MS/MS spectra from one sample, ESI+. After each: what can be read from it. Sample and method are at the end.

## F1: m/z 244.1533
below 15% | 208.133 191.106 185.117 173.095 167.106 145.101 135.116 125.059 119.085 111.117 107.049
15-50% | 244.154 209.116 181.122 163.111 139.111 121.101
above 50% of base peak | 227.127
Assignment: Composition C12H22NO4+; not identified further. Estimated probability 1.00. tR 173 s.
Fragment ions: m/z 244.154 C12H22NO4+ precursor | m/z 227.127 C12H19O4+ (loss of NH3) | m/z 209.116 C12H17O3+ (loss of H2O + NH3) | m/z 191.106 C12H15O2+ (loss of 2 H2O + NH3) | m/z 185.117 C10H17O3+ (loss of C2H5NO) | m/z 181.122 C11H17O2+ (loss of CH5NO2) | m/z 173.095 C12H13O+ (loss of H9NO3) | m/z 163.111 C11H15O+ (loss of CH7NO3) | m/z 145.101 C11H13+ (loss of CH9NO4) | m/z 139.111 C9H15O+ | m/z 135.116 C10H15+ | m/z 121.101 C9H13+ | m/z 111.117 C8H15+

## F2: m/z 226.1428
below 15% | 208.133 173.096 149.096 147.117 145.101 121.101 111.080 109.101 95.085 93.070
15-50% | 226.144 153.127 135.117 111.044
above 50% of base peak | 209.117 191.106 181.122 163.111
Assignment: Composition C12H20NO3+; not identified further. Estimated probability 1.00. tR 176 s.
Fragment ions: m/z 226.144 C12H20NO3+ precursor | m/z 209.117 C12H17O3+ (loss of NH3) | m/z 208.133 C12H18NO2+ (loss of H2O) | m/z 191.106 C12H15O2+ (loss of H2O + NH3) | m/z 181.122 C11H17O2+ (loss of CH3NO) | m/z 173.096 C12H13O+ (loss of 2 H2O + NH3) | m/z 163.111 C11H15O+ (loss of CH5NO2) | m/z 153.127 C10H17O+ (loss of C2H3NO2) | m/z 145.101 C11H13+ (loss of CH7NO3) | m/z 135.117 C10H15+ (loss of C2H5NO3) | m/z 121.101 C9H13+ | m/z 111.044 C6H7O2+ | m/z 109.101 C8H13+ | m/z 95.085 C7H11+

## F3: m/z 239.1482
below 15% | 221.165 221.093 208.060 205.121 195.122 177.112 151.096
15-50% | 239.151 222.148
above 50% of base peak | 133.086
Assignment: [M+H]+ of C10H22O6: pentaethylene glycol, OCCOCCOCCOCCOCCO, or an isomer much like it. Estimated probability 0.91. tR 229 s.
Candidates for C10H22O6 [M+H]+, with the chance of each: 45% pentaethylene glycol, OCCOCCOCCOCCOCCO | 55% other
Fragment ions: m/z 239.151 C10H23O6+ precursor | m/z 195.122 C8H19O5+ (loss of C2H4O) | m/z 177.112 C8H17O4+ (loss of C2H6O2) | m/z 151.096 C6H15O4+ (loss of C4H8O2) | m/z 133.086 C6H13O3+

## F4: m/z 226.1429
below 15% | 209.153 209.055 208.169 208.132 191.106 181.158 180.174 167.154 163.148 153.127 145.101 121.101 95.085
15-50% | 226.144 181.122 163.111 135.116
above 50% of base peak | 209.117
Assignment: Composition C12H20NO3+; not identified further. Estimated probability 1.00. tR 244 s.
Fragment ions: m/z 226.144 C12H20NO3+ precursor | m/z 209.117 C12H17O3+ (loss of NH3) | m/z 191.106 C12H15O2+ (loss of H2O + NH3) | m/z 181.122 C11H17O2+ (loss of CH3NO) | m/z 163.111 C11H15O+ (loss of CH5NO2) | m/z 145.101 C11H13+ (loss of CH7NO3) | m/z 135.116 C10H15+ (loss of C2H5NO3) | m/z 121.101 C9H13+ | m/z 95.085 C7H11+

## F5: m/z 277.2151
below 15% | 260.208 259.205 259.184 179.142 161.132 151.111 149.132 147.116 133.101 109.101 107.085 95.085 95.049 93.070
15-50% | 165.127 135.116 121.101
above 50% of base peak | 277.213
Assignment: Tentative: FA 18:3;O (C18H30O3, [M+H-H2O]+). tR 272 s.
Fragment ions: m/z 277.213 C18H29O2+ precursor | m/z 259.205 C18H27O+ (loss of H2O) | m/z 165.127 C11H17O+ | m/z 161.132 C12H17+ | m/z 151.111 C10H15O+ | m/z 149.132 C11H17+ | m/z 147.116 C11H15+ | m/z 135.116 C10H15+ | m/z 133.101 C10H13+ | m/z 121.101 C9H13+ | m/z 109.101 C8H13+ | m/z 107.085 C8H11+ | m/z 95.085 C7H11+ | m/z 93.070 C7H9+

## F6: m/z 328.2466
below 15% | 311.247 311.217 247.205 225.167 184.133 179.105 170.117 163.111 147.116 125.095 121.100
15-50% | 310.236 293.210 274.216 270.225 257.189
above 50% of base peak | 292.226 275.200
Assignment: Composition C18H34NO4+; not identified further. Estimated probability 1.00. tR 280 s.
Fragment ions: m/z 310.236 C18H32NO3+ (loss of H2O) | m/z 293.210 C18H29O3+ (loss of H2O + NH3) | m/z 292.226 C18H30NO2+ (loss of 2 H2O) | m/z 275.200 C18H27O2+ (loss of 2 H2O + NH3) | m/z 274.216 C18H28NO+ (loss of 3 H2O) | m/z 257.189 C18H25O+ (loss of H9NO3) | m/z 247.205 C17H27O+ (loss of CH7NO3) | m/z 184.133 C10H18NO2+ | m/z 170.117 C9H16NO2+ | m/z 163.111 C11H15O+ | m/z 147.116 C11H15+ | m/z 125.095 C8H13O+ | m/z 121.100 C9H13+

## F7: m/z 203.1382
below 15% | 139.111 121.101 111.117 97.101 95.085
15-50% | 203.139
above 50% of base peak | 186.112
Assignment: Best ion formula, uncertain: C9H19N2O3+. Estimated probability 0.83. tR 294 s.
Fragment ions: m/z 203.139 C9H19N2O3+ precursor | m/z 186.112 C9H16NO3+ (loss of NH3) | m/z 111.117 C8H15+ (loss of CH4N2O3)

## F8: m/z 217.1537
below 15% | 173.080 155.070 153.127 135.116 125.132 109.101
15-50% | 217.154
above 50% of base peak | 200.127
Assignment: Level 4: C10H20N2O3 | [M+H]+. tR 328 s.
Fragment ions: m/z 217.154 C10H21N2O3+ precursor | m/z 200.127 C10H18NO3+ (loss of NH3)

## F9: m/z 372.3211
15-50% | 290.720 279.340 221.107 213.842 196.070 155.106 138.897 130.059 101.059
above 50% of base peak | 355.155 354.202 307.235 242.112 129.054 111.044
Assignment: Unassigned. tR 329 s.

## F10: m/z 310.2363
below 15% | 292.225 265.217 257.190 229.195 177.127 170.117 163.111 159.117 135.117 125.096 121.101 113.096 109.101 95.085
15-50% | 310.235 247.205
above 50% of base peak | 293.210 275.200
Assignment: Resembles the [M+NH4]+ spectrum of Oxandrolone (CC12COC(=O)CC1CCC1C2CCC2(C)C1CCC2(C)O, m/z 324.2533); the precursor differs by -CH2. That gives C18H28O3 ([M+NH4]+). The formula is firmer than the structure. tR 342 s.
Fragment ions: m/z 310.235 C18H32NO3+ precursor | m/z 293.210 C18H29O3+ (loss of NH3) | m/z 275.200 C18H27O2+ (loss of H2O + NH3) | m/z 257.190 C18H25O+ (loss of 2 H2O + NH3) | m/z 229.195 C17H25+ (loss of CH7NO3) | m/z 159.117 C12H15+ | m/z 135.117 C10H15+ | m/z 121.101 C9H13+ | m/z 109.101 C8H13+ | m/z 95.085 C7H11+

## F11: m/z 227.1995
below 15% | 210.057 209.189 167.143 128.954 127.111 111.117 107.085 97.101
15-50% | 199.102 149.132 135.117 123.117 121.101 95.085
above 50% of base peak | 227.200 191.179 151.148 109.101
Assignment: Composition C14H27O2+; not identified further. Estimated probability 1.00. tR 509 s.
Fragment ions: m/z 227.200 C14H27O2+ precursor | m/z 209.189 C14H25O+ (loss of H2O) | m/z 191.179 C14H23+ (loss of 2 H2O) | m/z 167.143 C11H19O+ (loss of C3H8O) | m/z 151.148 C11H19+ (loss of C3H8O2) | m/z 149.132 C11H17+ (loss of C3H10O2) | m/z 127.111 C8H15O+ | m/z 123.117 C9H15+ | m/z 121.101 C9H13+ | m/z 111.117 C8H15+ | m/z 109.101 C8H13+ | m/z 107.085 C8H11+ | m/z 97.101 C7H13+ | m/z 95.085 C7H11+

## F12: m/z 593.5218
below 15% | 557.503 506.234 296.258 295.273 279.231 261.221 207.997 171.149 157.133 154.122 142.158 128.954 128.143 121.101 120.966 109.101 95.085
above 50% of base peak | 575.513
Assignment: Best ion formula, uncertain: C36H69N2O4+. Estimated probability 0.76. tR 782 s.
Fragment ions: m/z 575.513 C36H67N2O3+ (loss of H2O) | m/z 557.503 C36H65N2O2+ (loss of 2 H2O) | m/z 296.258 C18H34NO2+ | m/z 295.273 C18H35N2O+ | m/z 279.231 C18H31O2+ | m/z 261.221 C18H29O+ | m/z 171.149 C9H19N2O+ | m/z 157.133 C8H17N2O+ | m/z 154.122 C9H16NO+ | m/z 142.158 C9H20N+ | m/z 128.143 C8H18N+ | m/z 121.101 C9H13+ | m/z 109.101 C8H13+

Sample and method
Sample origin: Mus musculus
Instrument: LTQ Orbitrap Velos
Study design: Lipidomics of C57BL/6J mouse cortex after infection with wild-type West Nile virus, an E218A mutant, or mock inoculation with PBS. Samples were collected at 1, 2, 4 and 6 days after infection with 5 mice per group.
Strain: C57BL/6J
Treatment: mock (PBS)
Material: brain cortex
Extract: MPLEx chloroform/methanol, lipid phase
Method: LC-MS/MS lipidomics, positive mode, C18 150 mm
Time: 6 days
Dataset: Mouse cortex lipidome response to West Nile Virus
Keywords: omics, lipidomics, WNV
Accession: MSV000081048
